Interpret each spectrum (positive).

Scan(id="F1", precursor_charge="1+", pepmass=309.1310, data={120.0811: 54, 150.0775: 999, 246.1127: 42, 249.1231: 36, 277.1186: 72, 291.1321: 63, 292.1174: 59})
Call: Likely formula C12H16N6O4 ([M+H]+, ion C12H17N6O4+). Likely class: Purine nucleosides. (p = 0.94). Observed at 226 s.
Peaks: 120.0811 C8H10N+ | 150.0775 C6H8N5+
Structure candidates for C12H16N6O4 [M+H]+, most likely first: 0.27 CNC(=O)C1OC(n2cnc3c(NC)ncnc32)C(O)C1O | 0.73 not listed

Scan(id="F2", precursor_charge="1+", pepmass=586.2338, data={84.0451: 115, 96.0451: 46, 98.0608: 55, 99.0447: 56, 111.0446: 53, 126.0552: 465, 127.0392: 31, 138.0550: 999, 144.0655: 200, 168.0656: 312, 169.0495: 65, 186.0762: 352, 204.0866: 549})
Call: Ion formula C23H40NO16+; adduct and structure open. Likely class: Organooxygen compounds. (p = 0.99). Observed at 171 s.
Peaks: 84.0451 C4H6NO+ | 96.0451 C5H6NO+ | 98.0608 C5H8NO+ | 99.0447 C5H7O2+ | 111.0446 C6H7O2+ | 126.0552 C6H8NO2+ | 138.0550 C7H8NO2+ | 144.0655 C6H10NO3+ | 168.0656 C8H10NO3+ | 169.0495 C8H9O4+ | 186.0762 C8H12NO4+ | 204.0866 C8H14NO5+

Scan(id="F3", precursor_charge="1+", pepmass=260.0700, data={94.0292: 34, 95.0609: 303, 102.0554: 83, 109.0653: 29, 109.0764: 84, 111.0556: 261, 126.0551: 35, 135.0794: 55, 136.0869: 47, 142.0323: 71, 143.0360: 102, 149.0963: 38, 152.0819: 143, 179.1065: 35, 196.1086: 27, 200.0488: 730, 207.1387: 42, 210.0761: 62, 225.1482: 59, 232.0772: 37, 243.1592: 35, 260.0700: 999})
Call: Likely formula C9H13N3O4S ([M+H]+, ion C9H14N3O4S+). Likely class: Carboxylic acids and derivatives. (p = 0.93). Observed at 201 s.
Peaks: 94.0292 C5H4NO+ | 95.0609 C5H7N2+ | 102.0554 C4H8NO2+ | 109.0764 C6H9N2+ | 111.0556 C5H7N2O+ | 126.0551 C6H8NO2+ | 136.0869 C7H10N3+ | 142.0323 C6H8NOS+ | 143.0360 C9H5NO+• | 152.0819 C7H10N3O+ | 200.0488 C7H10N3O2S+ (C2H4O2 lost) | 260.0700 precursor

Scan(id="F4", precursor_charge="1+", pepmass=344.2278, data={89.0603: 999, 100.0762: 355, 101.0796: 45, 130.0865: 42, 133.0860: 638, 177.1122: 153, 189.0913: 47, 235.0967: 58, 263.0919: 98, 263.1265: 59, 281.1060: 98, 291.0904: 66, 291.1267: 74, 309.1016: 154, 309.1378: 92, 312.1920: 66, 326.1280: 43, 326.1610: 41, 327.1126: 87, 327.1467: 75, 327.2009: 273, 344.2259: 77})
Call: Ion formula C14H34NO8+; adduct and structure open. (p = 1.00). Observed at 193 s.
Peaks: 89.0603 C4H9O2+ | 133.0860 C6H13O3+ | 177.1122 C8H17O4+ | 189.0913 C12H13O2+ | 327.2009 C14H31O8+ (NH3 lost) | 344.2259 precursor

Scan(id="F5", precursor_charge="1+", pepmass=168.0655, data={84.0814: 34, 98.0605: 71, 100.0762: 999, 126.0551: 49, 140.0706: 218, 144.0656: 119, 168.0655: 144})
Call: Ion formula C8H10NO3+; adduct and structure open. (p = 0.99). Observed at 240 s.
Peaks: 98.0605 C5H8NO+ (C3H2O2 lost) | 126.0551 C6H8NO2+ (C2H2O lost) | 140.0706 C7H10NO2+ (CO lost) | 168.0655 precursor

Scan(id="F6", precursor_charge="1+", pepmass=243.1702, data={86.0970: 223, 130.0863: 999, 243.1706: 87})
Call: Likely formula C12H22N2O3 ([M+H]+, ion C12H23N2O3+). Likely class: Carboxylic acids and derivatives. (p = 0.92). Observed at 212 s.
Peaks: 86.0970 C5H12N+ | 130.0863 C6H12NO2+ | 243.1706 precursor

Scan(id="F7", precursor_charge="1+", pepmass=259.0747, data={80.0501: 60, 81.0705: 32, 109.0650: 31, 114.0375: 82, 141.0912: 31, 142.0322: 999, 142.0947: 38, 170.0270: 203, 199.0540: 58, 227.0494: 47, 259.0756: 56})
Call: Likely formula C10H14N2O4S ([M+H]+, ion C10H15N2O4S+). Likely class: Carboxylic acids and derivatives. (p = 0.97). Observed at 211 s.
Peaks: 80.0501 C5H6N+ | 114.0375 C5H8NS+ | 142.0322 C6H8NOS+ | 170.0270 C7H8NO2S+ (C3H7NO2 lost) | 199.0540 C8H11N2O2S+ (C2H4O2 lost) | 227.0494 C9H11N2O3S+ (CH4O lost) | 259.0756 precursor

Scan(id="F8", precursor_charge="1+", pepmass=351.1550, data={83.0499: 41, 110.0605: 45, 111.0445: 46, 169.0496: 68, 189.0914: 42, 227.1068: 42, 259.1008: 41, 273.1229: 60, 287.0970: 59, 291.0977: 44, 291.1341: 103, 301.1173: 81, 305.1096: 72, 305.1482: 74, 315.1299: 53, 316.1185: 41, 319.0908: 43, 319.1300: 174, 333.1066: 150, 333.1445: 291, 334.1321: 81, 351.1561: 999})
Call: Ion formula C17H23N2O6+; adduct and structure open. (p = 0.97). Observed at 171 s.
Peaks: 83.0499 C5H7O+ | 110.0605 C6H8NO+ | 111.0445 C6H7O2+ | 169.0496 C8H9O4+ | 189.0914 C12H13O2+ | 227.1068 C15H15O2+ | 273.1229 C15H17N2O3+ (C2H6O3 lost) | 291.0977 C14H15N2O5+ (C3H8O lost) | 291.1341 C15H19N2O4+ (C2H4O2 lost) | 316.1185 C17H18NO5+ (H2O + NH3 lost) | 319.1300 C16H19N2O5+ (CH4O lost) | 333.1445 C17H21N2O5+ (H2O lost) | 351.1561 precursor

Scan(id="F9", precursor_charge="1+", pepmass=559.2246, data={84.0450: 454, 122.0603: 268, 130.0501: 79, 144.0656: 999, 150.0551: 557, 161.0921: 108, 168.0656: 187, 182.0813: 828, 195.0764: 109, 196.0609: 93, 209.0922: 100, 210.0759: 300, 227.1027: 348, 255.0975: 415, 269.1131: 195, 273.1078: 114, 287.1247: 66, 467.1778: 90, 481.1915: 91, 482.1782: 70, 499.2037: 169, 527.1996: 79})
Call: Likely formula C23H34N4O12 ([M+H]+, ion C23H35N4O12+). (p = 0.90). Observed at 200 s.
Peaks: 84.0450 C4H6NO+ | 122.0603 C7H8NO+ | 130.0501 C5H8NO3+ | 144.0656 C6H10NO3+ | 150.0551 C8H8NO2+ | 161.0921 C6H13N2O3+ | 168.0656 C8H10NO3+ | 182.0813 C9H12NO3+ | 195.0764 C9H11N2O3+ | 196.0609 C9H10NO4+ | 209.0922 C10H13N2O3+ | 210.0759 C10H12NO4+ | 227.1027 C10H15N2O4+ | 255.0975 C11H15N2O5+ | 269.1131 C12H17N2O5+ | 273.1078 C11H17N2O6+ | 287.1247 C12H19N2O6+ | 467.1778 C20H27N4O9+ (C3H8O3 lost) | 482.1782 C21H28N3O10+ (C2H7NO2 lost) | 499.2037 C21H31N4O10+ (C2H4O2 lost) | 527.1996 C22H31N4O11+ (CH4O lost)

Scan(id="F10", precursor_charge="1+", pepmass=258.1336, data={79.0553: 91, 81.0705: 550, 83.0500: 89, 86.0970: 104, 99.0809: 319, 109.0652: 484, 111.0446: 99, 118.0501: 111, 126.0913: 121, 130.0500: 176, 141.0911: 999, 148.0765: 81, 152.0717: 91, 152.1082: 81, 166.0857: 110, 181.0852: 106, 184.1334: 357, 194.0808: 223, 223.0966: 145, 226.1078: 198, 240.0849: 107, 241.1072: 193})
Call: Ion formula C12H20NO5+; adduct and structure open. (p = 1.00). Observed at 184 s.
Peaks: 79.0553 C6H7+ | 81.0705 C6H9+ | 83.0500 C5H7O+ | 86.0970 C5H12N+ | 99.0809 C6H11O+ | 109.0652 C7H9O+ | 111.0446 C6H7O2+ | 118.0501 C4H8NO3+ | 126.0913 C7H12NO+ | 130.0500 C5H8NO3+ | 141.0911 C8H13O2+ | 148.0765 C9H10NO+ | 152.0717 C8H10NO2+ | 152.1082 C9H14NO+ | 184.1334 C10H18NO2+ (C2H2O3 lost) | 194.0808 C10H12NO3+ (C2H8O2 lost) | 223.0966 C12H15O4+ (H2O + NH3 lost) | 226.1078 C11H16NO4+ (CH4O lost) | 241.1072 C12H17O5+ (NH3 lost)

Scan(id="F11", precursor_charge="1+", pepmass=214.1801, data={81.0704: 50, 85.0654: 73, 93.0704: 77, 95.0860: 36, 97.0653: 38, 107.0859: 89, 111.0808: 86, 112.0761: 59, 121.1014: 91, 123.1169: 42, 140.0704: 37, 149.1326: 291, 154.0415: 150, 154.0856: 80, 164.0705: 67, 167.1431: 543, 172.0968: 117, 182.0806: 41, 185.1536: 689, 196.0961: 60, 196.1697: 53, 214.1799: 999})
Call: Ion formula C12H24NO2+; adduct and structure open. (p = 0.98). Observed at 234 s.
Peaks: 81.0704 C6H9+ | 85.0654 C5H9O+ | 93.0704 C7H9+ | 95.0860 C7H11+ | 97.0653 C6H9O+ | 107.0859 C8H11+ | 111.0808 C7H11O+ | 112.0761 C6H10NO+ | 121.1014 C9H13+ (C3H11NO2 lost) | 123.1169 C9H15+ (C3H9NO2 lost) | 149.1326 C11H17+ (CH7NO2 lost) | 167.1431 C11H19O+ (CH5NO lost) | 185.1536 C11H21O2+ (CH3N lost) | 196.1697 C12H22NO+ (H2O lost) | 214.1799 precursor

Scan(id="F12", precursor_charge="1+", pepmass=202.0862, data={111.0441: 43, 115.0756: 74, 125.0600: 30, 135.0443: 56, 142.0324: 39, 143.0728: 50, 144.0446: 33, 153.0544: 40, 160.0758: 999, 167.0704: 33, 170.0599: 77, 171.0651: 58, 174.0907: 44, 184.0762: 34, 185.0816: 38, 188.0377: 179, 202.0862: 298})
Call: Ion formula C12H12NO2+; adduct and structure open. (p = 0.99). Observed at 239 s.
Peaks: 111.0441 C6H7O2+ (C6H5N lost) | 135.0443 C8H7O2+ (C4H5N lost) | 160.0758 C10H10NO+ (C2H2O lost) | 170.0599 C11H8NO+ (CH4O lost) | 202.0862 precursor

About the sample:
Source given for the study: environmental samples
Instrument: Q Exactive
Study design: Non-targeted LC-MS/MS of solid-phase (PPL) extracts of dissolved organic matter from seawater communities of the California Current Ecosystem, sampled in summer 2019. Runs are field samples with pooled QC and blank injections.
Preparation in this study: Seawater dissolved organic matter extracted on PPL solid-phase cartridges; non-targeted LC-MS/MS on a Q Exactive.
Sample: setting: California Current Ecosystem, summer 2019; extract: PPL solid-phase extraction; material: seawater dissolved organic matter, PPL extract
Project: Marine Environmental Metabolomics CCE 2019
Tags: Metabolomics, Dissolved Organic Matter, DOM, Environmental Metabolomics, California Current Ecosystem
